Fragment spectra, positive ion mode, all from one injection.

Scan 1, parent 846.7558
>60%: [547.4711 [C35H63O4+], 575.5010 [C37H67O4+]]
25-60%: [576.5050, 846.7519 [C53H100NO6+ (precursor)]]
5-25%: [548.4759, 549.4814, 603.5396]
<5%: [81.0686, 237.2253, 573.4814, 601.5107, 602.5236, 829.7310]
-> [M+NH4]+ of TG 50:3, C53H96O6 (rule-based lipid annotation). Sum composition; the individual chains are not resolved.

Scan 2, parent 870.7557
>60%: [549.4872 [C35H65O4+]]
25-60%: [597.4890, 870.7516 [C55H100NO6+ (precursor)]]
5-25%: [67.0543 [C5H7+], 173.1317 [C13H17+], 203.1808, 269.2242, 287.2371 [C20H31O+], 311.2612, 313.2726 [C19H37O3+], 523.4678, 550.4872, 571.4714 [C37H63O4+], 573.4886 [C37H65O4+], 575.4960, 598.4840, 599.4987, 603.5338 [C39H71O4+], 625.5125, 853.7297, 854.7173]
<5%: [607.5128]
-> C55H100NO6+; most likely C55H96O6 as [M+NH4]+. No structure assigned. Class: Glycerolipids.

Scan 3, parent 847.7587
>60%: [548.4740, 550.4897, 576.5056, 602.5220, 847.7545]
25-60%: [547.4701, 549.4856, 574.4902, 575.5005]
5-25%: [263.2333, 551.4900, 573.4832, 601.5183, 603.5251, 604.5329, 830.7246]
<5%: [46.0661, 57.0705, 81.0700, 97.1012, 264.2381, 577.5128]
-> No annotation.

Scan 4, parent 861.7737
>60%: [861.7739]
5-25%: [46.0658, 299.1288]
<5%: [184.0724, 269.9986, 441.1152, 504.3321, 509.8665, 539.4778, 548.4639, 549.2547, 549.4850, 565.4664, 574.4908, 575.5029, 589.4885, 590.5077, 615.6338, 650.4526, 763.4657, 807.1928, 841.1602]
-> Unknown.

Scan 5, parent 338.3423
>60%: [57.0700 [C4H9+], 83.0858 [C6H11+], 97.1009 [C7H13+]]
25-60%: [43.0544, 55.0547 [C4H7+], 69.0699 [C5H9+], 71.0859 [C5H11+], 81.0695 [C6H9+], 95.0851 [C7H11+], 100.0759 [C5H10NO+], 111.0805 [C7H11O+], 111.1163 [C8H15+], 125.0953 [C8H13O+]]
5-25%: [55.0174, 85.1007 [C6H13+], 86.0597 [C4H8NO+], 109.1012 [C8H13+], 114.0898, 135.1159 [C10H15+], 139.1104, 163.1484 [C12H19+], 338.3418 [C22H44NO+ (precursor)]]
-> [M+H]+ of C22H43NO. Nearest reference: FA 22:1 amide; the fit is partial. Double-bond position and branching are not determined. (fatty acid amide).

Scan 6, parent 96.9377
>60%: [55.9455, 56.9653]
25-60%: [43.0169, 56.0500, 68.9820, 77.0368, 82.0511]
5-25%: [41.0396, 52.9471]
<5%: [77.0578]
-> Not annotated.

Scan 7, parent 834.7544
>60%: [535.4708 [C34H63O4+], 537.4870 [C34H65O4+], 561.4871 [C36H65O4+], 575.5029 [C37H67O4+], 834.7516 [C52H100NO6+ (precursor)]]
25-60%: [549.4879 [C35H65O4+], 563.5002, 589.5166 [C38H69O4+]]
5-25%: [43.0542 [C3H7+], 46.0649, 95.0846 [C7H11+], 239.2394, 263.2332, 536.4760, 538.4835 [C33H64NO4+], 547.4662, 550.4927, 562.4871, 564.4994 [C35H66NO4+], 576.5082, 603.5234, 790.5629]
-> Ion formula C52H100NO6+; adduct and structure open. Class: Glycerolipids.

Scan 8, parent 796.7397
>60%: [523.4708 [C33H63O4+]]
25-60%: [551.5037 [C35H67O4+]]
5-25%: [524.4739]
<5%: [552.5096, 579.5385, 796.7389 [C49H98NO6+ (precursor)]]
-> [M+NH4]+ of TG 46:0, C49H94O6 (rule-based lipid annotation).

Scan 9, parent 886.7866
>60%: [886.7831 [C56H104NO6+ (precursor)]]
5-25%: [81.0704 [C6H9+], 868.8392]
<5%: [75.0990, 262.2502, 341.2982, 575.5046, 582.2431, 586.5995, 591.2565, 601.5187 [C39H69O4+], 602.5292, 603.5305, 619.0854, 627.5258, 660.7234, 795.8494, 822.6633, 825.3571, 826.6613, 869.7421, 869.8401]
-> [M+NH4]+ of TG 53:4, C56H100O6 (rule-based lipid annotation). Sum composition; the individual chains are not resolved.

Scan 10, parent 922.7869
>60%: [601.5168 [C39H69O4+], 922.7816 [C59H104NO6+ (precursor)]]
25-60%: [575.5015 [C37H67O4+], 623.5056, 625.5176 [C41H69O4+], 649.5182 [C43H69O4+], 905.7538]
5-25%: [46.0646 [C2H8N+], 133.1016 [C10H13+], 199.1482 [C15H19+], 215.1781, 269.2289, 287.2380, 313.2563, 337.2700, 339.2884 [C21H39O3+], 599.4995, 602.5167, 626.5242 [C41H70O4+•], 906.7584]
<5%: [81.0682, 295.2390]
-> Level 3: TG 56:7 | C59H100O6 | [M+NH4]+. Only the total of carbons and double bonds is known.

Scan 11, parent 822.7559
>60%: [523.4711 [C33H63O4+], 549.4878 [C35H65O4+], 577.5192 [C37H69O4+]]
5-25%: [81.0700 [C6H9+], 524.4781, 550.4899, 551.5023 [C35H67O4+], 578.5187, 822.7484 [C51H100NO6+ (precursor)]]
<5%: [43.0536, 46.0644 [C2H8N+], 55.0554, 71.0846, 85.0649, 109.1024, 111.1167, 211.2008, 239.2350, 313.2667, 521.4529, 552.4990 [C34H66NO4+], 671.8745]
-> [M+NH4]+ of TG 48:1, C51H96O6 (rule-based lipid annotation). Only the total of carbons and double bonds is known.

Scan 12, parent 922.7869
>60%: [601.5183 [C39H69O4+], 922.7830 [C59H104NO6+ (precursor)]]
25-60%: [575.5029 [C37H67O4+], 625.5172 [C41H69O4+], 649.5170 [C43H69O4+], 905.7573 [C59H101O6+ loss of NH3]]
5-25%: [119.0856 [C9H11+], 203.1785 [C15H23+], 269.2265 [C20H29+], 287.2362 [C20H31O+], 313.2538, 337.2725 [C21H37O3+], 339.2892 [C21H39O3+], 576.5048, 602.5200, 623.5024 [C41H67O4+], 626.5219, 906.7581]
<5%: [109.1000, 133.1011 [C10H13+], 189.1615, 624.5050]
-> [M+NH4]+ of TG 56:7, C59H100O6 (rule-based lipid annotation). Sum composition; the individual chains are not resolved.

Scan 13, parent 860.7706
>60%: [563.5010 [C36H67O4+]]
25-60%: [561.4874 [C36H65O4+], 575.5010 [C37H67O4+], 587.5018 [C38H67O4+], 601.5179 [C39H69O4+], 860.7667 [C54H102NO6+ (precursor)]]
5-25%: [263.2347, 562.4918, 564.5010, 576.5102, 588.5035, 589.5146, 602.5245, 843.7413 [C54H99O6+ loss of NH3]]
<5%: [67.0541, 95.0872, 149.1339, 225.2233, 245.2222, 250.2279, 337.2702, 825.7256]
-> Lipid: TG 51:3 (C54H98O6, [M+NH4]+). Only the total of carbons and double bonds is known.

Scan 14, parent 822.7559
>60%: [523.4708 [C33H63O4+], 549.4866 [C35H65O4+]]
25-60%: [577.5173 [C37H69O4+]]
5-25%: [524.4742, 550.4897, 551.5027 [C35H67O4+], 578.5198, 822.7525 [C51H100NO6+ (precursor)]]
<5%: [57.0696, 552.5063]
-> triacylglycerol; TG 48:1; C51H96O6; [M+NH4]+.

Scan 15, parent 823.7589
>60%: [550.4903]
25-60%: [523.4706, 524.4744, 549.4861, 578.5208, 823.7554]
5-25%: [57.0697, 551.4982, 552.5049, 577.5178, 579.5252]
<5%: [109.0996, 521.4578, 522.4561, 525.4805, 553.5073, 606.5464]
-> Unknown.

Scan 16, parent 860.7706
>60%: [563.5015 [C36H67O4+]]
25-60%: [561.4872 [C36H65O4+], 575.5016 [C37H67O4+], 587.5029 [C38H67O4+], 601.5176 [C39H69O4+], 860.7675 [C54H102NO6+ (precursor)]]
5-25%: [263.2368 [C18H31O+], 562.4888, 564.5031, 573.4849, 576.5072, 578.5113, 589.5195 [C38H69O4+], 602.5220, 843.7416 [C54H99O6+ loss of NH3]]
<5%: [43.0543, 46.0644, 57.0696, 245.2267, 319.2419, 577.5148, 588.5063]
-> triacylglycerol; TG 51:3; C54H98O6; [M+NH4]+.

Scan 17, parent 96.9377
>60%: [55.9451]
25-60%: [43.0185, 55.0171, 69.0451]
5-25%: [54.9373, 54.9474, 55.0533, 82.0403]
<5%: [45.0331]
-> No annotation.

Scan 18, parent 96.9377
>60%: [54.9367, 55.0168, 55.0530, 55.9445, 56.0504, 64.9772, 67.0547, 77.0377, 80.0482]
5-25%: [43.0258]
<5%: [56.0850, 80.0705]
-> Unknown.

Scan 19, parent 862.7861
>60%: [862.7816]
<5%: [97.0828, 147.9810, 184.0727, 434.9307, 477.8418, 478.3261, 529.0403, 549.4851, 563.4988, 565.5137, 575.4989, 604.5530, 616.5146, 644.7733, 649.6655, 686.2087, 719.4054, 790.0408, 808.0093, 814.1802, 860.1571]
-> No annotation.

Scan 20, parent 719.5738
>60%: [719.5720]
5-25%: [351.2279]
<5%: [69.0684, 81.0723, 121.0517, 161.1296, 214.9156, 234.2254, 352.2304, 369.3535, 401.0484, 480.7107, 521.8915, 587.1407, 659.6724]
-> No confident match or formula.

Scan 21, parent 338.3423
>60%: [57.0704 [C4H9+], 69.0697 [C5H9+], 71.0857 [C5H11+], 83.0853 [C6H11+]]
25-60%: [55.0540 [C4H7+], 97.1009 [C7H13+], 109.1004 [C8H13+], 114.0912 [C6H12NO+]]
5-25%: [46.0656 [C2H8N+], 67.0546 [C5H7+], 72.0805 [C4H10N+], 85.1008 [C6H13+], 95.0848 [C7H11+], 100.0760 [C5H10NO+], 107.0843, 111.1164 [C8H15+], 121.1006 [C9H13+], 123.1161 [C9H15+], 135.1164 [C10H15+], 149.1301, 163.1465, 338.3431 [C22H44NO+ (precursor)]]
-> C22H44NO+; most likely C22H43NO as [M+H]+. No structure assigned.

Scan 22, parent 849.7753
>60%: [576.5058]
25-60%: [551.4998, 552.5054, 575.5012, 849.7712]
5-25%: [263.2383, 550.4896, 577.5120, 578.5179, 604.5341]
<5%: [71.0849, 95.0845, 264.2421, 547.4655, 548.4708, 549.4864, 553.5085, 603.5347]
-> Not annotated.

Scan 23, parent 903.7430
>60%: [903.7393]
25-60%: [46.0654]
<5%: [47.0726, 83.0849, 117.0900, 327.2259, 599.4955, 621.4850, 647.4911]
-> Not annotated.

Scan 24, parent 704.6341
>60%: [369.3517 [C27H45+]]
5-25%: [85.1000, 121.1033, 135.1159 [C10H15+], 215.1715, 217.1962, 257.2175, 335.2136, 367.3346 [C27H43+], 370.3453 [C26H44N+], 551.1431, 658.4982, 659.2130]
<5%: [188.9317, 206.8861, 369.4486, 370.6967, 425.3326, 626.8331, 642.0917, 644.0320]
-> [M+NH4]+ of CE 21:4, C48H78O2 (rule-based lipid annotation). The chain is known only by its carbons and double bonds.

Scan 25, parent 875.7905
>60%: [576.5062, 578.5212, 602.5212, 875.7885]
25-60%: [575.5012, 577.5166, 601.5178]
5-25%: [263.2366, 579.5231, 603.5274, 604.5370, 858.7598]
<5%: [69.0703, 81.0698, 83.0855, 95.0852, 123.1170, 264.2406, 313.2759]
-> No confident match or formula.

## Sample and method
Source: Homo sapiens
MS platform: 6545 Q-TOF LC/MS
This injection: dose: 15 uL injection
Project: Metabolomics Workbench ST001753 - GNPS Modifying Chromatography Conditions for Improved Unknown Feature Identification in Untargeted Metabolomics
